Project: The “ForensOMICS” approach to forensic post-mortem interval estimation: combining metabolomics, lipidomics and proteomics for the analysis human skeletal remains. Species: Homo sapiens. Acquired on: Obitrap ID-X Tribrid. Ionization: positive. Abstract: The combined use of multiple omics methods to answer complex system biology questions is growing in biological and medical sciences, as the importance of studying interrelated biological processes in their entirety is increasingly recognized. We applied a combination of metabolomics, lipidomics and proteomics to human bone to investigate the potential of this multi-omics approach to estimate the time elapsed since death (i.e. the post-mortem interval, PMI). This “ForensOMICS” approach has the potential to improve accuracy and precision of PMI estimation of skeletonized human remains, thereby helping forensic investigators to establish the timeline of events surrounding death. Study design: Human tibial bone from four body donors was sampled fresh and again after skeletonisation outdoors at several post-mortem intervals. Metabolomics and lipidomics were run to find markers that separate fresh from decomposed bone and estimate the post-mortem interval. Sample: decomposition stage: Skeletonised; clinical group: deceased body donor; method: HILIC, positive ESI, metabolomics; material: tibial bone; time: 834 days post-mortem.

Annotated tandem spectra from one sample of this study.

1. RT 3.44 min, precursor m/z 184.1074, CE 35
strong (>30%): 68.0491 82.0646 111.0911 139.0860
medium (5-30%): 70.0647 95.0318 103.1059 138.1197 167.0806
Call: Ion C8H14N3O2+, likely [M+H]+ of C8H13N3O2; structure open. Likely class: Carboxylic acids and derivatives.
Peak assignments: 68.0491 C4H6N+ (loss of C4H8N2O2); 70.0647 C4H8N+ (loss of C4H6N2O2); 82.0646 C5H8N+ (loss of C3H6N2O2); 111.0911 C6H11N2+ (loss of C2H3NO2); 139.0860 C7H11N2O+ (loss of CH3NO); 167.0806 C8H11N2O2+ (loss of NH3)

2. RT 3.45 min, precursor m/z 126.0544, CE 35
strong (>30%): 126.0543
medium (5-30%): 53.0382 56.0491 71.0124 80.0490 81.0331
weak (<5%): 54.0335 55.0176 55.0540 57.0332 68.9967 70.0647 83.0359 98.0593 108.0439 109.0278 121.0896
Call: The ion is C6H8NO2+.
Peak assignments: 53.0382 C4H5+ (loss of C2H3NO2); 54.0335 C3H4N+ (loss of C3H4O2); 55.0176 C3H3O+ (loss of C3H5NO); 55.0540 C4H7+ (loss of C2HNO2); 56.0491 C3H6N+ (loss of C3H2O2); 57.0332 C3H5O+ (loss of C3H3NO); 68.9967 C3HO2+ (loss of C3H7N); 70.0647 C4H8N+ (loss of C2O2); 71.0124 C3H3O2+ (loss of C3H5N); 80.0490 C5H6N+ (loss of CH2O2); 81.0331 C5H5O+ (loss of CH3NO); 98.0593 C5H8NO+ (loss of CO); 108.0439 C6H6NO+ (loss of H2O); 109.0278 C6H5O2+ (loss of NH3); 126.0543 precursor

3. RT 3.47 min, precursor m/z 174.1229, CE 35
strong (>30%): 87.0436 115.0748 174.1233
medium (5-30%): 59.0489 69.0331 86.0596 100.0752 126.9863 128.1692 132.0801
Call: Ion C7H16N3O2+, likely [M+H]+ of C7H15N3O2; structure open. Likely class: Carboxylic acids and derivatives.
Possible structures for C7H15N3O2 [M+H]+ (probability): 17% ethyl 4-(diaminomethylideneamino)butanoate, CCOC(=O)CCCNC(=N)N (in silico); 83% not listed
Peak assignments: 59.0489 C3H7O+ (loss of C4H9N3O); 69.0331 C4H5O+ (loss of C3H11N3O); 86.0596 C4H8NO+ (loss of C3H8N2O); 87.0436 C4H7O2+ (loss of C3H9N3); 100.0752 C5H10NO+ (loss of C2H6N2O); 115.0748 C6H11O2+ (loss of CH5N3); 174.1233 precursor

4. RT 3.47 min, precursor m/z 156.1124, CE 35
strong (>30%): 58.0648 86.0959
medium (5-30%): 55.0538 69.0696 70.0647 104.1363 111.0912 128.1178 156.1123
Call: The ion is C7H14N3O+.
Peak assignments: 55.0538 C4H7+ (loss of C3H7N3O); 58.0648 C3H8N+ (loss of C4H6N2O); 69.0696 C5H9+ (loss of C2H5N3O); 70.0647 C4H8N+ (loss of C3H6N2O); 86.0959 C5H12N+ (loss of C2H2N2O); 111.0912 C6H11N2+ (loss of CH3NO); 128.1178 C6H14N3+ (loss of CO); 156.1123 precursor

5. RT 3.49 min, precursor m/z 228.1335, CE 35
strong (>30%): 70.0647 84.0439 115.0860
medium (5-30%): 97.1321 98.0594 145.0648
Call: Ion C10H18N3O3+, likely [M+H]+ of C10H17N3O3; structure open. Likely class: Carboxylic acids and derivatives.
Possible structures for C10H17N3O3 [M+H]+ (probability): 51% 1-[2-(propanoylamino)acetyl]pyrrolidine-2-carboxamide, CCC(=O)NCC(=O)N1CCCC1C(N)=O; 49% not listed
Peak assignments: 70.0647 C4H8N+ (loss of C6H10N2O3); 84.0439 C4H6NO+ (loss of C6H12N2O2); 98.0594 C5H8NO+ (loss of C5H10N2O2); 115.0860 C5H11N2O+ (loss of C5H7NO2)

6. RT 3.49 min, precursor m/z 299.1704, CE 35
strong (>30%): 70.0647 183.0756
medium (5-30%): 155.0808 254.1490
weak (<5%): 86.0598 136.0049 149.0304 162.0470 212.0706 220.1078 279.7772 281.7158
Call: The ion is C13H23N4O4+.
Peak assignments: 70.0647 C4H8N+; 155.0808 C7H11N2O2+ (loss of C6H12N2O2); 183.0756 C8H11N2O3+ (loss of C5H12N2O); 220.1078 C11H14N3O2+ (loss of C2H9NO2); 254.1490 C12H20N3O3+ (loss of CH3NO)

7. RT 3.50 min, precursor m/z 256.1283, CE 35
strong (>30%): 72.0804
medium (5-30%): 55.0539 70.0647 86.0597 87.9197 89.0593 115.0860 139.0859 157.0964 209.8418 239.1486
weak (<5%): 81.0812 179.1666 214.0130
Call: Ion formula probably C11H18N3O4+.
Peak assignments: 55.0539 C4H7+; 70.0647 C4H8N+ (loss of C7H10N2O4); 72.0804 C4H10N+ (loss of C7H8N2O4); 86.0597 C4H8NO+ (loss of C7H10N2O3); 89.0593 C4H9O2+ (loss of C7H9N3O2); 115.0860 C5H11N2O+ (loss of C6H7NO3); 139.0859 C7H11N2O+ (loss of C4H7NO3); 157.0964 C7H13N2O2+ (loss of C4H5NO2)

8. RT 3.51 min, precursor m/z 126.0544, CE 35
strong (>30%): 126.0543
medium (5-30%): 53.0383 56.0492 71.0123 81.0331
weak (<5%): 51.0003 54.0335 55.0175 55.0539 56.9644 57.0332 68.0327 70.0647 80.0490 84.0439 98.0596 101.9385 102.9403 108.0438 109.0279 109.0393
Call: Ion C6H8NO2+, likely [M+H]+ of C6H7NO2; structure open.
Possible structures for C6H7NO2 [M+H]+ (probability): 6% 2-methyl-4H-1,4-oxazepin-5-one, CC1=CNC(=O)C=CO1; 4% Cc1occc(=O)c1N (in silico); 3% Cc1c(N)occc1=O (in silico); 87% not listed
Peak assignments: 53.0383 C4H5+ (loss of C2H3NO2); 54.0335 C3H4N+ (loss of C3H4O2); 55.0175 C3H3O+ (loss of C3H5NO); 55.0539 C4H7+ (loss of C2HNO2); 56.0492 C3H6N+ (loss of C3H2O2); 57.0332 C3H5O+ (loss of C3H3NO); 70.0647 C4H8N+ (loss of C2O2); 71.0123 C3H3O2+ (loss of C3H5N); 80.0490 C5H6N+ (loss of CH2O2); 81.0331 C5H5O+ (loss of CH3NO); 84.0439 C4H6NO+ (loss of C2H2O); 98.0596 C5H8NO+ (loss of CO); 108.0438 C6H6NO+ (loss of H2O); 109.0279 C6H5O2+ (loss of NH3); 126.0543 precursor
